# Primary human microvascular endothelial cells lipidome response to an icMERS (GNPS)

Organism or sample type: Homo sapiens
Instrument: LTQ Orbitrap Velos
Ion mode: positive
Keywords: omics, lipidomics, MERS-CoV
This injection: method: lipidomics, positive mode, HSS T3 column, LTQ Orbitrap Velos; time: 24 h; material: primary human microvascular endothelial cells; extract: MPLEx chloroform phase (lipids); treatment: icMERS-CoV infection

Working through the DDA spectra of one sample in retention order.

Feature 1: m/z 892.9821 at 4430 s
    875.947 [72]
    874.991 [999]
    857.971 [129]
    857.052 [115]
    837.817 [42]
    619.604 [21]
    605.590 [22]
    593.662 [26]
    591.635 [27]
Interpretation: No annotation.

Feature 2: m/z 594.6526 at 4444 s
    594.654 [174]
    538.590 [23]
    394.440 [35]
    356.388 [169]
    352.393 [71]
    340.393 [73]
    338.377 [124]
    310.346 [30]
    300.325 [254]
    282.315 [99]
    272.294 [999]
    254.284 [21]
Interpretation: The ion is C40H84NO+. Class: Organonitrogen compounds.
Fragment ions: 272.294 C17H38NO+ | 282.315 C19H40N+ | 300.325 C19H42NO+ | 338.377 C23H48N+ | 340.393 C23H50N+ | 352.393 C24H50N+ | 356.388 C23H50NO+ | 594.654 C40H84NO+ precursor

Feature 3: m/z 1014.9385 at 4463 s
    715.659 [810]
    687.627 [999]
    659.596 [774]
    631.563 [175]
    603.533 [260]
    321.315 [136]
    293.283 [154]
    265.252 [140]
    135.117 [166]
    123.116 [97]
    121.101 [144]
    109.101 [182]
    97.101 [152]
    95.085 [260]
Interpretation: Lipid: TG 62:3 (C65H120O6, [M+NH4]+).
Fragment ions: 95.085 C7H11+ | 97.101 C7H13+ | 109.101 C8H13+ | 121.101 C9H13+ | 123.116 C9H15+ | 135.117 C10H15+ | 265.252 C18H33O+ | 293.283 C20H37O+ | 321.315 C22H41O+ | 603.533 C39H71O4+ | 631.563 C41H75O4+ | 659.596 C43H79O4+ | 687.627 C45H83O4+ | 715.659 C47H87O4+

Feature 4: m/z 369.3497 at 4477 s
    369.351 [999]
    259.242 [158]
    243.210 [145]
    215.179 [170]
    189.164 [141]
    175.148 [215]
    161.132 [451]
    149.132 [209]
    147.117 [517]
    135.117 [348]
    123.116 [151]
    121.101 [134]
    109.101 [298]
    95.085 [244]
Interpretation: The ion is C27H45+.
Fragment ions: 95.085 C7H11+ | 109.101 C8H13+ | 121.101 C9H13+ | 123.116 C9H15+ | 135.117 C10H15+ | 147.117 C11H15+ | 149.132 C11H17+ | 161.132 C12H17+ | 175.148 C13H19+ | 189.164 C14H21+ | 215.179 C16H23+ | 243.210 C18H27+ | 259.242 C19H31+ | 369.351 C27H45+ precursor

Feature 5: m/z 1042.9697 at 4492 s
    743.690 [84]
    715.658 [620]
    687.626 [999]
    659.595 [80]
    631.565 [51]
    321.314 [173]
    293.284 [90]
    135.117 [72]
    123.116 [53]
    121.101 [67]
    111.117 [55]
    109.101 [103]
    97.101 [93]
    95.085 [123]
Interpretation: Ion C67H128NO6+, likely [M+NH4]+ of C67H124O6; structure open.
Fragment ions: 95.085 C7H11+ | 97.101 C7H13+ | 109.101 C8H13+ | 111.117 C8H15+ | 121.101 C9H13+ | 123.116 C9H15+ | 135.117 C10H15+ | 293.284 C20H37O+ | 321.314 C22H41O+ | 631.565 C41H75O4+ | 659.595 C43H79O4+ | 687.626 C45H83O4+ | 715.658 C47H87O4+ | 743.690 C49H91O4+

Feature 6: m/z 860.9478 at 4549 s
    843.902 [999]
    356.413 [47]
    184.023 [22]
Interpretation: Not annotated.

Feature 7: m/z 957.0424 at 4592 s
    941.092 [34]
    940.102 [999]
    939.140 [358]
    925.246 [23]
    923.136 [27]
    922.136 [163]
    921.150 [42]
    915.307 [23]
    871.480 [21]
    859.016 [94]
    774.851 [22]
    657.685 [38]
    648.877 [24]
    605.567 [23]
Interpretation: Unassigned.

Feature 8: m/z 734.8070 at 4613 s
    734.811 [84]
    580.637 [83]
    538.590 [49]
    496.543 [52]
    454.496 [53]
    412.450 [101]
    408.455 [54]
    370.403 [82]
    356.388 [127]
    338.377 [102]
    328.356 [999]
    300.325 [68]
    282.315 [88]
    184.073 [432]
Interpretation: Unassigned.

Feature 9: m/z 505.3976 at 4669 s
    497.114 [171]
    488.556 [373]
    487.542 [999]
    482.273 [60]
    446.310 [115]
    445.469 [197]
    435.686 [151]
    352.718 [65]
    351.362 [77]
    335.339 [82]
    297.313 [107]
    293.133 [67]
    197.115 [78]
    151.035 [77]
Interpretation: Unknown.

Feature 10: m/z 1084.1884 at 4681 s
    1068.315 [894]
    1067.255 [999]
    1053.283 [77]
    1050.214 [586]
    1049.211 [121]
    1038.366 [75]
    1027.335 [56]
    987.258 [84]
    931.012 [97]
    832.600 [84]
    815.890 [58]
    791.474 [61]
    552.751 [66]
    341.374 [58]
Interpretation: Unassigned.

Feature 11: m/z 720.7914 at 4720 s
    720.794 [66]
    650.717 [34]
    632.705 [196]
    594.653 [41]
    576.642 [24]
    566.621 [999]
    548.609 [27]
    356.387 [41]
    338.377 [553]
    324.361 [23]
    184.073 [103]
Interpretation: Best ion formula, uncertain: C49H102NO+.
Fragment ions: 338.377 C23H48N+ | 356.387 C23H50NO+ | 566.621 C38H80NO+ | 594.653 C40H84NO+ | 632.705 C44H90N+ loss of C5H12O | 720.794 C49H102NO+ precursor

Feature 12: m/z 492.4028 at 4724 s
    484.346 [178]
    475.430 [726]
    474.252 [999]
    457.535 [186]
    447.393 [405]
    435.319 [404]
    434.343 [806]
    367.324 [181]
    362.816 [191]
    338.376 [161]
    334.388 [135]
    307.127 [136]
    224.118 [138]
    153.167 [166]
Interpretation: Not annotated.

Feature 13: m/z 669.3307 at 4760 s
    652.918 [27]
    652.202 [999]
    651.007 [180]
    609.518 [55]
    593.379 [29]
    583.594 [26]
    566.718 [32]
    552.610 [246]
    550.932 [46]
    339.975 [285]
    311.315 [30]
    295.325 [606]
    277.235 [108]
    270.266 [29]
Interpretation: No confident match or formula.

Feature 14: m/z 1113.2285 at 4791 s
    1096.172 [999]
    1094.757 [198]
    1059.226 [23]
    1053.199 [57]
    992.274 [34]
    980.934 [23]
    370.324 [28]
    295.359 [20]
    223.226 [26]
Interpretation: Not annotated.

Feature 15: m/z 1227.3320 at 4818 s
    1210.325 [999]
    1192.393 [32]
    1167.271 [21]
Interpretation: No annotation.

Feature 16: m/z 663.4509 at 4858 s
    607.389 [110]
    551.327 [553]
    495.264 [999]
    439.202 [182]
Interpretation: Neutral formula C42H63O4P ([M+H]+); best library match Tris(2,4-di-tert-butylphenyl)phosphate, SMILES CC(C)(C)c1ccc(OP(=O)(Oc2ccc(C(C)(C)C)cc2C(C)(C)C)Oc2ccc(C(C)(C)C)cc2C(C)(C)C)c(C(C)(C)C)c1. (Organic acids and derivatives / Organic phosphoric acids and derivatives).
Fragment ions: 439.202 C26H32O4P+ | 495.264 C30H40O4P+ | 551.327 C34H48O4P+ | 607.389 C38H56O4P+ loss of C4H8

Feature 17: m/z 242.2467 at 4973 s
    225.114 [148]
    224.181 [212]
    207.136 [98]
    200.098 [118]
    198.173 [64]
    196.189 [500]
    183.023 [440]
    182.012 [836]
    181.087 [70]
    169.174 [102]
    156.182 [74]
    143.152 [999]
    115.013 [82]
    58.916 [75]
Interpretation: Not annotated.

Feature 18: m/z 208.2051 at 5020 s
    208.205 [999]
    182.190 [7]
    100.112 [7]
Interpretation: The ion is C14H26N+.
Fragment ions: 100.112 C6H14N+ | 182.190 C12H24N+ loss of C2H2 | 208.205 C14H26N+ precursor

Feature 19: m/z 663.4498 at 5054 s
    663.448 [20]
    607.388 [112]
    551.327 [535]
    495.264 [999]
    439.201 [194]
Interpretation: Neutral formula C42H63O4P ([M+H]+); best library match Tris(2,4-di-tert-butylphenyl)phosphate, SMILES CC(C)(C)c1ccc(OP(=O)(Oc2ccc(C(C)(C)C)cc2C(C)(C)C)Oc2ccc(C(C)(C)C)cc2C(C)(C)C)c(C(C)(C)C)c1. Belongs to Organic acids and derivatives > Organic phosphoric acids and derivatives.
Fragment ions: 439.201 C26H32O4P+ | 495.264 C30H40O4P+ | 551.327 C34H48O4P+ | 607.388 C38H56O4P+ loss of C4H8 | 663.448 C42H64O4P+ precursor

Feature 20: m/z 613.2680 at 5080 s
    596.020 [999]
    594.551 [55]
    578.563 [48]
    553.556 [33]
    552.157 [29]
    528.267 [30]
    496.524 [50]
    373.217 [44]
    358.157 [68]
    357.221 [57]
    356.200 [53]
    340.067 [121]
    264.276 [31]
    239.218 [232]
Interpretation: No annotation.

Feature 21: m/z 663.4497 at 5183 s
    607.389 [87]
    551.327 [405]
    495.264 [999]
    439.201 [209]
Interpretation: Putatively Tris(2,4-di-tert-butylphenyl)phosphate (C42H63O4P, [M+H]+): c1cc(C(C)(C)C)cc(C(C)(C)C)c1OP(=O)(Oc1ccc(C(C)(C)C)cc1C(C)(C)C)Oc1ccc(C(C)(C)C)cc1C(C)(C)C.
Fragment ions: 439.201 C26H32O4P+ | 495.264 C30H40O4P+ | 551.327 C34H48O4P+ | 607.389 C38H56O4P+ loss of C4H8

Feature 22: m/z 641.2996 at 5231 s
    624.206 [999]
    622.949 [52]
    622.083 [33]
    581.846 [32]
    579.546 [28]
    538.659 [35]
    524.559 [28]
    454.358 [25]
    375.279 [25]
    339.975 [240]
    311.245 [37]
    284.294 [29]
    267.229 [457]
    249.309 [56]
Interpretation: No annotation.

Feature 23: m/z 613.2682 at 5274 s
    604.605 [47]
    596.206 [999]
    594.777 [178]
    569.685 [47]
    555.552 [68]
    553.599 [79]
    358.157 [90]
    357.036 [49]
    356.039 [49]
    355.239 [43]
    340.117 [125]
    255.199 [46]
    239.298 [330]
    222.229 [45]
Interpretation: No confident match or formula.

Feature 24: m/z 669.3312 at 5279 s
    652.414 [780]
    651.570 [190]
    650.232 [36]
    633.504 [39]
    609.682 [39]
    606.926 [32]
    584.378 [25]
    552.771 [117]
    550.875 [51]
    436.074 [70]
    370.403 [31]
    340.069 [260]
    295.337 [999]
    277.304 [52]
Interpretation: No confident match or formula.

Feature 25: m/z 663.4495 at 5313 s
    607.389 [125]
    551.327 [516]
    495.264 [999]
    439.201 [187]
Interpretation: Level 2: Tris(2,4-di-tert-butylphenyl)phosphate | C42H63O4P | [M+H]+ | CC(C)(C)c1ccc(OP(=O)(Oc2ccc(C(C)(C)C)cc2C(C)(C)C)Oc2ccc(C(C)(C)C)cc2C(C)(C)C)c(C(C)(C)C)c1. Belongs to Organic phosphoric acids and derivatives.
Fragment ions: 439.201 C26H32O4P+ | 495.264 C30H40O4P+ | 551.327 C34H48O4P+ | 607.389 C38H56O4P+ loss of C4H8
